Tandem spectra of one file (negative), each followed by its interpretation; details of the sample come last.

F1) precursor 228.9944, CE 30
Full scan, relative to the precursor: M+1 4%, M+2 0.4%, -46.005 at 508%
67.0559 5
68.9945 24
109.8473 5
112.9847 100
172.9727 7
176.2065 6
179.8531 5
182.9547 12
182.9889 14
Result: Ion formula C4H3F6O4-; adduct and structure open. Class: Organooxygen compounds. (p = 0.99). Retention time: 475 s.
Assigned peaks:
68.9945 CF3- (loss of C3H3F3O4)
112.9847 C2F3O2- (loss of C2H3F3O2)
182.9889 C3HF6O2- (loss of CH2O2)

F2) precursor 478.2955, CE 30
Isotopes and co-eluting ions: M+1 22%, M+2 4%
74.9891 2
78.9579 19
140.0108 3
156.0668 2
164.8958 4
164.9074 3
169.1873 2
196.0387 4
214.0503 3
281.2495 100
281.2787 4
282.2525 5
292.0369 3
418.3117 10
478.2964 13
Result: Level 3: LPE 18:1 | C23H46NO7P | [M-H]-. Retention time: 482 s.
Assigned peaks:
78.9579 O3P-
281.2495 C18H33O2- (loss of C5H12NO5P)
478.2964 C23H45NO7P- precursor

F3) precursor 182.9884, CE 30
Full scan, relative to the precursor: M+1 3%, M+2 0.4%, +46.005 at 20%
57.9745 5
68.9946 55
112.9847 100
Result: Ion formula C3HF6O2-; adduct and structure open. (p = 0.99). Retention time: 483 s.
Assigned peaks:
68.9946 CF3- (loss of C2HF3O2)
112.9847 C2F3O2- (loss of CHF3)

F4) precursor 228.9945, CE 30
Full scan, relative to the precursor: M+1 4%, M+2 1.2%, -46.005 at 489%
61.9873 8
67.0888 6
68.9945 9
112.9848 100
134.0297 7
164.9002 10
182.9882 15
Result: Ion formula C4H3F6O4-; adduct and structure open. (p = 0.95). Retention time: 483 s.
Assigned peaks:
68.9945 CF3- (loss of C3H3F3O4)
112.9848 C2F3O2- (loss of C2H3F3O2)
182.9882 C3HF6O2- (loss of CH2O2)

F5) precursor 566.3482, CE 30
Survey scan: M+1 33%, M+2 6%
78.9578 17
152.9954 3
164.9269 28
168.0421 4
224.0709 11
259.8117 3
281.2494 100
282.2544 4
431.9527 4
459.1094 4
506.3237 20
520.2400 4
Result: [M+HCOO]- of LPC 18:1, C26H52NO7P (rule-based lipid annotation). Retention time: 487 s.
Assigned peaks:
78.9578 O3P-
224.0709 C14H10NO2-
281.2494 C18H33O2-
506.3237 C25H49NO7P- (loss of C2H4O2)

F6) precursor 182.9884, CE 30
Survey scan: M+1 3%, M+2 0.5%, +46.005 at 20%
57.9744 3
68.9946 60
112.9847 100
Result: Ion formula C3HF6O2-; adduct and structure open. (p = 0.90). Retention time: 489 s.
Assigned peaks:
68.9946 CF3- (loss of C2HF3O2)
112.9847 C2F3O2- (loss of CHF3)

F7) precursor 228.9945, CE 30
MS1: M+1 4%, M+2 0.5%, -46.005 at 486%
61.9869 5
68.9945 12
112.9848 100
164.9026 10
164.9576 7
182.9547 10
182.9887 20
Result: Ion formula C4H3F6O4-; adduct and structure open. (p = 0.95). Retention time: 491 s.
Assigned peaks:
68.9945 CF3- (loss of C3H3F3O4)
112.9848 C2F3O2- (loss of C2H3F3O2)
182.9887 C3HF6O2- (loss of CH2O2)

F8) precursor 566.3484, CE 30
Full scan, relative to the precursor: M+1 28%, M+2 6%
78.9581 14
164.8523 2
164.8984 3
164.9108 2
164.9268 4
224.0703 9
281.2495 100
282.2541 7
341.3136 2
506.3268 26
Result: lysophosphatidylcholine; LPC 18:1; C26H52NO7P; [M+HCOO]-. The chain is known only by its carbons and double bonds. Retention time: 495 s.
Assigned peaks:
78.9581 O3P-
224.0703 C14H10NO2-
281.2495 C18H33O2-

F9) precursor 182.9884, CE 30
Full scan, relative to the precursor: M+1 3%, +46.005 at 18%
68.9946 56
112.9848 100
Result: Ion formula C3HF6O2-; adduct and structure open. (p = 0.99). Retention time: 496 s.
Assigned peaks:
68.9946 CF3- (loss of C2HF3O2)
112.9848 C2F3O2- (loss of CHF3)

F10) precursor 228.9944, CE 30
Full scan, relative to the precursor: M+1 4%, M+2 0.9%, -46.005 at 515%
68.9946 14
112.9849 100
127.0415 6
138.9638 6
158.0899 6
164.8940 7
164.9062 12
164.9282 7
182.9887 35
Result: Ion formula C4H3F6O4-; adduct and structure open. (p = 0.99). Retention time: 498 s.
Assigned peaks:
68.9946 CF3- (loss of C3H3F3O4)
112.9849 C2F3O2- (loss of C2H3F3O2)
182.9887 C3HF6O2- (loss of CH2O2)

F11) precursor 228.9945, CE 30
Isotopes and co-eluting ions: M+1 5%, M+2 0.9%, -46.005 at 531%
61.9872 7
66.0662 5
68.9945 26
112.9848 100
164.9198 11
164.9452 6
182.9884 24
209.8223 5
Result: Ion formula C4H3F6O4-; adduct and structure open. (p = 0.99). Retention time: 504 s.
Assigned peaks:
68.9945 CF3- (loss of C3H3F3O4)
112.9848 C2F3O2- (loss of C2H3F3O2)
182.9884 C3HF6O2- (loss of CH2O2)

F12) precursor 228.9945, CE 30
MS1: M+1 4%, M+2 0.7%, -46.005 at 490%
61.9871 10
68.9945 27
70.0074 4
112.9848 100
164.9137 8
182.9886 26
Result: Ion formula C4H3F6O4-; adduct and structure open. (p = 0.99). Retention time: 511 s.
Assigned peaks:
68.9945 CF3- (loss of C3H3F3O4)
112.9848 C2F3O2- (loss of C2H3F3O2)
182.9886 C3HF6O2- (loss of CH2O2)

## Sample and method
Species: Homo sapiens
Instrument: Thermo Q Exactive Orbitrap
Strain: T24 bladder cancer cell line
Time: 24 h
Method: negative mode, reversed phase
Material: cultured cells
Treatment: normoxia (control)
Sample: chromatography: Reversed phase; Acquity UPLC HSS T3 (150 x 2.1mm,1.8um)
Data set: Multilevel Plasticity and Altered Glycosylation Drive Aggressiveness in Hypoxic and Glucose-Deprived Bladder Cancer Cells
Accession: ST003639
